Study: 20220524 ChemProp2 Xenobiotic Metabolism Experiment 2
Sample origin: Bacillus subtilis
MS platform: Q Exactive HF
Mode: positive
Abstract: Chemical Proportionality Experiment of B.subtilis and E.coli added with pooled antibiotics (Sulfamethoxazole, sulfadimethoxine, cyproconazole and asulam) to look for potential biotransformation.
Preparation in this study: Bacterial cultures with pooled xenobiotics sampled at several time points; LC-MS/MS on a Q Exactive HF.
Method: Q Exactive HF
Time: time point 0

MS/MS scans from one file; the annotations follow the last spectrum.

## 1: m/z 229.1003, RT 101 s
  [70.066,0.052] = C4H8N+
  [125.071,0.344] = C6H9N2O+
  [153.102,0.157] = C8H13N2O+ loss of C2H4OS
  [181.097,1.000] = C9H13N2O2+ loss of CH4S
  [229.100,0.091] = precursor
## 2: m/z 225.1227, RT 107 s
  [69.071,0.055] = C5H9+
  [84.045,0.575] = C4H6NO+
  [86.097,1.000] = C5H12N+
  [129.066,0.146] = C5H9N2O2+ loss of C6H8O
  [197.128,0.266] = C10H17N2O2+ loss of CO
  [225.123,0.116] = precursor
## 3: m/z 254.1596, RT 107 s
  [61.029,0.112] = C2H5O2+
  [69.034,0.102] = C4H5O+
  [85.029,1.000] = C4H5O2+
  [87.044,0.046] = C4H7O2+
  [91.040,0.078] = C3H7O3+
  [97.028,0.095] = C5H5O2+
  [99.044,0.060] = C5H7O2+
  [109.029,0.048] = C6H5O2+
  [127.039,0.361] = C6H7O3+
  [145.049,0.416]
  [163.060,0.473]
  [220.785,0.206]
## 4: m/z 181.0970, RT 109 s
  [70.066,0.061] = C4H8N+
  [84.045,0.057] = C4H6NO+ loss of C5H7NO
  [115.970,0.029]
  [121.065,0.041] = C8H9O+ loss of CH4N2O
  [121.101,0.023]
  [122.068,0.084]
  [125.071,0.515] = C6H9N2O+ loss of C3H4O
  [135.091,0.037] = C8H11N2+ loss of CH2O2
  [138.986,0.022]
  [139.982,0.024]
  [153.066,0.040] = C7H9N2O2+ loss of C2H4
  [153.102,0.173] = C8H13N2O+ loss of CO
  [153.138,0.067]
  [157.949,0.030]
  [163.087,0.083] = C9H11N2O+ loss of H2O
  [181.097,1.000] = precursor
## 5: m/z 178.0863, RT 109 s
  [58.066,0.055] = C3H8N+
  [88.022,0.154]
  [118.065,0.072] = C8H8N+ loss of C2H4O2
  [119.049,0.086] = C8H7O+ loss of C2H5NO
  [132.044,0.227] = C8H6NO+ loss of C2H6O
  [132.081,0.387] = C9H10N+ loss of CH2O2
  [142.065,0.070] = C10H8N+ loss of 2 H2O
  [160.076,1.000] = C10H10NO+ loss of H2O
  [178.086,0.475] = precursor
## 6: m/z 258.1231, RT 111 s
  [83.061,0.080] = C4H7N2+
  [84.045,0.105] = C4H6NO+
  [91.055,0.089] = C7H7+
  [111.055,0.115] = C5H7N2O+
  [120.081,0.875] = C8H10N+
  [125.072,0.062]
  [147.090,0.060]
  [186.091,0.248] = C12H12NO+ loss of C2H4N2O
  [213.102,0.151] = C13H13N2O+ loss of CH3NO
  [223.257,0.183]
  [230.129,0.638] = C13H16N3O+ loss of CO
  [234.950,0.056]
  [235.087,0.077]
  [258.124,1.000] = precursor
## 7: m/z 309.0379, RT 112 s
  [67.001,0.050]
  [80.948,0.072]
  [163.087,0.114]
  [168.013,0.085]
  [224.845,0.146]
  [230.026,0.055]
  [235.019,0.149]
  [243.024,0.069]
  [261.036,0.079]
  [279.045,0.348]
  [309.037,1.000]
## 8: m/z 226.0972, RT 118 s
  [101.002,0.036]
  [181.076,0.717] = C12H9N2+ loss of CH3NO
  [198.102,0.116] = C12H12N3+ loss of CO
  [209.070,0.095] = C13H9N2O+ loss of NH3
  [226.097,1.000] = precursor

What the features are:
1 (229.1003): Composition C10H17N2O2S+; not identified further.
2 (225.1227): Composition C11H17N2O3+; not identified further. Class: Carboxylic acids and derivatives.
Structure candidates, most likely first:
  Pyroglutamylleucine, CC(C)CC(NC(=O)C1CCC(=O)N1)C(=O)O as [M+H-H2O]+ (14%)
  CC(C)CC1NC(=O)C(CCC(=O)O)NC1=O as [M+H-H2O]+ (13%)
  CC(C)CC1NC(=O)C2CC(=O)CN2C1=O as [M+H]+ (in silico) (3%)
  not listed (70%)
3 (254.1596): C10H24NO6+; most likely C10H20O6 as [M+NH4]+. No structure assigned.
Structure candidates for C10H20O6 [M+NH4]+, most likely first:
  Butyl-a-glucopyranoside, CCCCOC1OC(CO)C(O)C(O)C1O (29%)
  2-butan-2-yloxy-6-(hydroxymethyl)oxane-3,4,5-triol, CCC(C)OC1OC(CO)C(O)C(O)C1O (9%)
  2-(hydroxymethyl)-6-(2-methylpropoxy)oxane-3,4,5-triol, CC(C)COC1OC(CO)C(O)C(O)C1O (7%)
  n-butyl-beta-d-fructopyranoside, CCCCOC1(CO)OCC(O)C(O)C1O (3%)
  not listed (52%)
4 (181.0970): Composition C9H13N2O2+; not identified further. Estimated probability 0.99.
5 (178.0863): C10H12NO2+; most likely C10H11NO2 as [M+H]+. No structure assigned.
Structure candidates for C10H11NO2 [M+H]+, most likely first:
  3-(2-hydroxyethyl)-1,3-dihydroindol-2-one, O=C1Nc2ccccc2C1CCO (9%)
  3-hydroxy-1,3,4,5-tetrahydro-1-benzazepin-2-one, O=C1Nc2ccccc2CCC1O (8%)
  3a-Hydroxyfuroindoline, OC12CCOC1Nc1ccccc12 (4%)
  CC1c2ccccc2NC(=O)C1O (in silico) (3%)
  not listed (76%)
6 (258.1231): Composition C14H16N3O2+; not identified further. Class: Carboxylic acids and derivatives. Estimated probability 1.00.
7 (309.0379): No confident match or formula.
8 (226.0972): C13H12N3O+; most likely C13H11N3O as [M+H]+. No structure assigned. Estimated probability 0.90.
